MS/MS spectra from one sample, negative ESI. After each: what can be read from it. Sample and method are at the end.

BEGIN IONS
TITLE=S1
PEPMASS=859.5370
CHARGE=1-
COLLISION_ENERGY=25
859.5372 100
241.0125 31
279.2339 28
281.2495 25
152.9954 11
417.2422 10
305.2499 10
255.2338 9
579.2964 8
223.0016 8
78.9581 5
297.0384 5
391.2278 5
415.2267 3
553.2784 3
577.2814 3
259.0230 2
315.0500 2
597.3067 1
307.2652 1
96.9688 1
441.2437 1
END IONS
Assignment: PI 36:3, C45H81O13P, [M-H]-; phosphatidylinositol by its class-specific fragments. RT 8.6 min.
Peak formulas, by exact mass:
m/z 859.5372 C45H80O13P- precursor
m/z 597.3067 C27H50O12P-
m/z 579.2964 C27H48O11P-
m/z 577.2814 C27H46O11P-
m/z 553.2784 C25H46O11P-
m/z 417.2422 C21H38O6P-
m/z 415.2267 C21H36O6P-
m/z 391.2278 C26H31O3-
m/z 315.0500 C9H16O10P-
m/z 305.2499 C20H33O2-
m/z 297.0384 C9H14O9P-
m/z 281.2495 C18H33O2-
m/z 279.2339 C18H31O2-
m/z 259.0230 C6H12O9P-
m/z 255.2338 C16H31O2-
m/z 241.0125 C6H10O8P-
m/z 223.0016 C6H8O7P-
m/z 152.9954 C3H6O5P-

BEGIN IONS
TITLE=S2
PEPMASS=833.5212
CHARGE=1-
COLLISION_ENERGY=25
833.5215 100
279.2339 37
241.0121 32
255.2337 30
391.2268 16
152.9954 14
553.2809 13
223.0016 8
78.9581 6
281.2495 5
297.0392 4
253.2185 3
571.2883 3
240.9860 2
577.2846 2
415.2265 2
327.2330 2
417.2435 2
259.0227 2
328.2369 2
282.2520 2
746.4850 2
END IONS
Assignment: Head-group and chain ions give phosphatidylinositol: PI 16:0_18:2, C43H79O13P, [M-H]-. RT 8.6 min.
Peak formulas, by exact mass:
m/z 833.5215 C43H78O13P- precursor
m/z 553.2809 C25H46O11P-
m/z 415.2265 C21H36O6P-
m/z 391.2268 C19H36O6P-
m/z 327.2330 C22H31O2-
m/z 297.0392 C9H14O9P-
m/z 281.2495 C18H33O2-
m/z 279.2339 C18H31O2-
m/z 259.0227 C6H12O9P-
m/z 255.2337 C16H31O2-
m/z 253.2185 C16H29O2-
m/z 241.0121 C6H10O8P-
m/z 223.0016 C6H8O7P-
m/z 152.9954 C3H6O5P-

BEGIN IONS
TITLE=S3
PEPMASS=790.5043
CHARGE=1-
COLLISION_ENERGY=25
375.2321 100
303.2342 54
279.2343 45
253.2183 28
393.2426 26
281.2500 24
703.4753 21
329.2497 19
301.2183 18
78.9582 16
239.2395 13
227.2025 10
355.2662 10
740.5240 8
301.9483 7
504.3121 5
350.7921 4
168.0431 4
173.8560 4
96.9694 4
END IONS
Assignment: Lipid PS O-38:7 (C44H74NO9P, [M-H]-); chains and positions are not fixed. (p = 0.97). RT 8.6 min.
Peak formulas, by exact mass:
m/z 504.3121 C25H47NO7P-
m/z 393.2426 C19H38O6P-
m/z 375.2321 C19H36O5P-
m/z 355.2662 C24H35O2-
m/z 329.2497 C22H33O2-
m/z 303.2342 C20H31O2-
m/z 301.2183 C20H29O2-
m/z 281.2500 C18H33O2-
m/z 279.2343 C18H31O2-
m/z 253.2183 C16H29O2-
m/z 239.2395 C16H31O-
m/z 227.2025 C14H27O2-

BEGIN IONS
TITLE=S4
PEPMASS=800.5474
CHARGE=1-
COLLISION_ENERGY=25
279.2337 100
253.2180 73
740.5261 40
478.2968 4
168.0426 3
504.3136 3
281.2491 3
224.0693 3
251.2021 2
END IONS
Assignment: Level 3: PC 16:1_18:2 | C42H78NO8P | [M+HCOO]-. RT 8.6 min.
Peak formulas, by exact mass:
m/z 740.5261 C41H75NO8P-
m/z 279.2337 C18H31O2-
m/z 253.2180 C16H29O2-

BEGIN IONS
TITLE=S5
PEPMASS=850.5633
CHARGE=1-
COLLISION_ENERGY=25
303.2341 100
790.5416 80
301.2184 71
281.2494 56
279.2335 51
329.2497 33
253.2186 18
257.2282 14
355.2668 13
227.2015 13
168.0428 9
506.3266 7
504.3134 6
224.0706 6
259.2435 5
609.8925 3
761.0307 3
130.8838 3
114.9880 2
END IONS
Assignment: Lipid: PC 38:6 (C46H80NO8P, [M+HCOO]-). RT 8.6 min.
Peak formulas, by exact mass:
m/z 790.5416 C45H77NO8P-
m/z 506.3266 C25H49NO7P-
m/z 329.2497 C22H33O2-
m/z 303.2341 C20H31O2-
m/z 301.2184 C20H29O2-
m/z 281.2494 C18H33O2-
m/z 279.2335 C18H31O2-
m/z 259.2435 C19H31-
m/z 257.2282 C19H29-
m/z 253.2186 C16H29O2-
m/z 227.2015 C14H27O2-
m/z 224.0706 C7H15NO5P-
m/z 168.0428 C4H11NO4P-

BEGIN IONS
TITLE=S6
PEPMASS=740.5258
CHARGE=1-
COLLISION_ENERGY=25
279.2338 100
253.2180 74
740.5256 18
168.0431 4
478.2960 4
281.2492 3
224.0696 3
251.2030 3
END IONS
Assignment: The ion is C41H75NO8P-. Class: Glycerophospholipids. (p = 1.00). RT 8.6 min.
Peak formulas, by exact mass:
m/z 740.5256 C41H75NO8P- precursor
m/z 279.2338 C18H31O2-
m/z 253.2180 C16H29O2-

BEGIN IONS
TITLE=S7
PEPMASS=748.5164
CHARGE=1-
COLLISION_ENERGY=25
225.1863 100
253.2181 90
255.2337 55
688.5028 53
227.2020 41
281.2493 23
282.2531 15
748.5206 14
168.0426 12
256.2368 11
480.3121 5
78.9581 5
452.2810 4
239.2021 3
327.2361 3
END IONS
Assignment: Ion C39H75NO10P-, likely [M+HCOO]- of C38H74NO8P; structure open. Class: Glycerophospholipids. (p = 0.98). RT 8.7 min.
Peak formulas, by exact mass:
m/z 748.5206 C39H75NO10P- precursor
m/z 480.3121 C23H47NO7P-
m/z 281.2493 C18H33O2-
m/z 255.2337 C16H31O2-
m/z 253.2181 C16H29O2-
m/z 227.2020 C14H27O2-
m/z 225.1863 C14H25O2-
m/z 168.0426 C4H11NO4P-

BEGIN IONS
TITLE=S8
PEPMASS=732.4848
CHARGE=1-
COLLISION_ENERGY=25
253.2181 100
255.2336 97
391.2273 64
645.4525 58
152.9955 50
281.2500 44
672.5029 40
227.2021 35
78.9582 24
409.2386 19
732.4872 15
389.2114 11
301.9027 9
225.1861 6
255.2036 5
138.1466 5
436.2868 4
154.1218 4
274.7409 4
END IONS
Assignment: Lipid: PS 32:1 (C38H72NO10P, [M-H]-). RT 8.7 min.
Peak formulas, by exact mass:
m/z 732.4872 C38H71NO10P- precursor
m/z 645.4525 C35H66O8P-
m/z 409.2386 C22H36NO4P-•
m/z 391.2273 C19H36O6P-
m/z 389.2114 C19H34O6P-
m/z 281.2500 C18H33O2-
m/z 255.2336 C16H31O2-
m/z 253.2181 C16H29O2-
m/z 227.2021 C14H27O2-
m/z 225.1861 C14H25O2-
m/z 152.9955 C3H6O5P-

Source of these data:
Species: Homo sapiens
Acquired on: ABI Sciex 6600 TripleTOF
Sample: material: Cultured cells; strain: PLC/PRF/5 (PLC) hepatocellular carcinoma cell line; genotype: wild type; chromatography: HILIC; ACQUITY UPLC BEH Amide (100 x 2.1mm,1.7um)
Study: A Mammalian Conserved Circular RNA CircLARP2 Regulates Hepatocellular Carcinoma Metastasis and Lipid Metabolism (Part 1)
